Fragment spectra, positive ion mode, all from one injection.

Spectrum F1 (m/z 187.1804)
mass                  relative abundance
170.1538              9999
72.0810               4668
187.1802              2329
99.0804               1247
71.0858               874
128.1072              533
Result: putrescine-C6:0, C10H22N2O, [M+H]+, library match (level 2). SMILES CCCCCC(=O)NCCCCN. It comes off at 1.6 min.
Fragment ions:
- 71.0858 = C5H11+
- 72.0810 = C4H10N+
- 99.0804 = C6H11O+ loss of C4H12N2
- 128.1072 = C7H14NO+ loss of C3H9N
- 170.1538 = C10H20NO+ loss of NH3
- 187.1802 = C10H23N2O+ precursor

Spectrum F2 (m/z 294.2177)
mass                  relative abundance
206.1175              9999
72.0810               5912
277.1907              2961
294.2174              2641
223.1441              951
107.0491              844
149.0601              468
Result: Likely formula C16H27N3O2 ([M+H]+, ion C16H28N3O2+). Class: Phenols. Estimated probability 0.99. It comes off at 0.4 min.
Possible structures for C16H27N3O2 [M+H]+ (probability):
- NCCCCNCCCNC(=O)CCc1ccc(O)cc1 (in silico), p=19%
- NCCCNCCCCNC(=O)CCc1ccc(O)cc1 (in silico), p=5%
- other, p=76%
Fragment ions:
- 72.0810 = C4H10N+
- 107.0491 = C7H7O+
- 149.0601 = C9H9O2+
- 206.1175 = C12H16NO2+ loss of C4H12N2
- 223.1441 = C12H19N2O2+ loss of C4H9N
- 277.1907 = C16H25N2O2+ loss of NH3
- 294.2174 = C16H28N3O2+ precursor

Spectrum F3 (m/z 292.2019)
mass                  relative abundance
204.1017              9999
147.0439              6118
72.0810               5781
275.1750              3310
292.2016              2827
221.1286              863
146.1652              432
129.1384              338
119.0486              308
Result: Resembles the [M+H]+ spectrum of a known compound (NCCCCNCCCNC(=O)C=Cc1ccccc1, m/z 276.2070); the precursor differs by +O. So [M+H]+ of C16H25N3O2. Reads as an extra oxygen (hydroxylated or oxidized form). The link is tentative. It comes off at 0.4 min.
Fragment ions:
- 72.0810 = C4H10N+
- 119.0486 = C8H7O+
- 147.0439 = C9H7O2+
- 204.1017 = C12H14NO2+ loss of C4H12N2
- 221.1286 = C12H17N2O2+ loss of C4H9N
- 275.1750 = C16H23N2O2+ loss of NH3
- 292.2016 = C16H26N3O2+ precursor

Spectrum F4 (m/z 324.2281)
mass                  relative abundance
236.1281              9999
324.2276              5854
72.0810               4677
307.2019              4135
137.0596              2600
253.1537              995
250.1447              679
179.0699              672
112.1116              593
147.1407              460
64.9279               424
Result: Likely formula C17H29N3O3 ([M+H]+, ion C17H30N3O3+). Class: Phenols. Estimated probability 0.98. It comes off at 0.5 min.
Possible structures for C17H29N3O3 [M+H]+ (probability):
- COc1cc(CCC(=O)NCCCNCCCCN)ccc1O (in silico), p=19%
- COc1cc(CCC(=O)NCCCCNCCCN)ccc1O (in silico), p=3%
- other, p=78%
Fragment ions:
- 72.0810 = C4H10N+
- 112.1116 = C7H14N+
- 137.0596 = C8H9O2+
- 179.0699 = C10H11O3+
- 236.1281 = C13H18NO3+ loss of C4H12N2
- 253.1537 = C13H21N2O3+ loss of C4H9N
- 307.2019 = C17H27N2O3+ loss of NH3
- 324.2276 = C17H30N3O3+ precursor

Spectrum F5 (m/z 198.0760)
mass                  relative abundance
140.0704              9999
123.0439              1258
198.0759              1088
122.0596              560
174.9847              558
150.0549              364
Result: Likely formula C9H11NO4 ([M+H]+, ion C9H12NO4+). Estimated probability 1.00. It comes off at 1.6 min.
Possible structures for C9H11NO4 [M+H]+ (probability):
- 2-hydroxy-N-(2-hydroxy-4-methoxyphenyl)acetamide, COc1ccc(NC(=O)CO)c(O)c1, p=17%
- COc1ccc(O)c(NC(=O)CO)c1 (in silico), p=3%
- other, p=80%
Fragment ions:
- 122.0596 = C7H8NO+ loss of C2H4O3
- 123.0439 = C7H7O2+ loss of C2H5NO2
- 140.0704 = C7H10NO2+ loss of C2H2O2
- 198.0759 = C9H12NO4+ precursor

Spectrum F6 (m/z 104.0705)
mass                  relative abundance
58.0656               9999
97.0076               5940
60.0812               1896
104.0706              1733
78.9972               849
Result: Likely formula C4H9NO2 ([M+H]+, ion C4H10NO2+). Class: Carboxylic acids and derivatives. Estimated probability 0.97. It comes off at 0.5 min.
Possible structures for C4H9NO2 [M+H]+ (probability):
- 3-aminoisobutanoic acid, CC(CN)C(=O)O, p=25%
- 2-aminobutyric acid, CCC(N)C(=O)O, p=7%
- Methyl L-alaninate, COC(=O)C(C)N, p=7%
- other, p=61%
Fragment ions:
- 58.0656 = C3H8N+ loss of CH2O2
- 60.0812 = C3H10N+ loss of CO2
- 104.0706 = C4H10NO2+ precursor

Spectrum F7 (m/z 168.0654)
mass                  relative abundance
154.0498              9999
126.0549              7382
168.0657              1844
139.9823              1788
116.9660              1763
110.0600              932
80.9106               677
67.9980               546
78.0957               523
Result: Likely formula C8H9NO3 ([M+H]+, ion C8H10NO3+). Class: Pyridines and derivatives. Estimated probability 0.95. It comes off at 1.1 min.
Possible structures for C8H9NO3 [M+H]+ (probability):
- methyl 4-methoxypyridine-2-carboxylate, COC(=O)c1cc(OC)ccn1, p=16%
- methyl 5-methoxypyridine-2-carboxylate, COC(=O)c1ccc(OC)cn1, p=12%
- other, p=72%
Fragment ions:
- 110.0600 = C6H8NO+ loss of C2H2O2
- 126.0549 = C6H8NO2+ loss of C2H2O
- 154.0498 = C7H8NO3+ loss of CH2
- 168.0657 = C8H10NO3+ precursor

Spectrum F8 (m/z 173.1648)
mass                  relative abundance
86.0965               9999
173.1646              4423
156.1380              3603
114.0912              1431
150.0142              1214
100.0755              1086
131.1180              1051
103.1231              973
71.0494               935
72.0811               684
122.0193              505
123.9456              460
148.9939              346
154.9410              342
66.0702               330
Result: Likely formula C9H20N2O ([M+H]+, ion C9H21N2O+). Class: Carboximidic acids and derivatives. Estimated probability 0.96. It comes off at 0.5 min.
Possible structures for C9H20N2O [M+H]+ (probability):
- N-(5-aminopentyl)butanamide, CCCC(=O)NCCCCCN (in silico), p=11%
- N-(5-aminopentyl)-2-methylpropanamide, CC(C)C(=O)NCCCCCN, p=5%
- other, p=84%
Fragment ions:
- 71.0494 = C4H7O+
- 72.0811 = C4H10N+
- 86.0965 = C5H12N+ loss of C4H9NO
- 100.0755 = C5H10NO+ loss of C4H11N
- 103.1231 = C5H15N2+ loss of C4H6O
- 114.0912 = C6H12NO+ loss of C3H9N
- 131.1180 = C6H15N2O+ loss of C3H6
- 156.1380 = C9H18NO+ loss of NH3
- 173.1646 = C9H21N2O+ precursor

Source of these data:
Source given for the study: environmental samples
Instrument: Q Exactive
Method: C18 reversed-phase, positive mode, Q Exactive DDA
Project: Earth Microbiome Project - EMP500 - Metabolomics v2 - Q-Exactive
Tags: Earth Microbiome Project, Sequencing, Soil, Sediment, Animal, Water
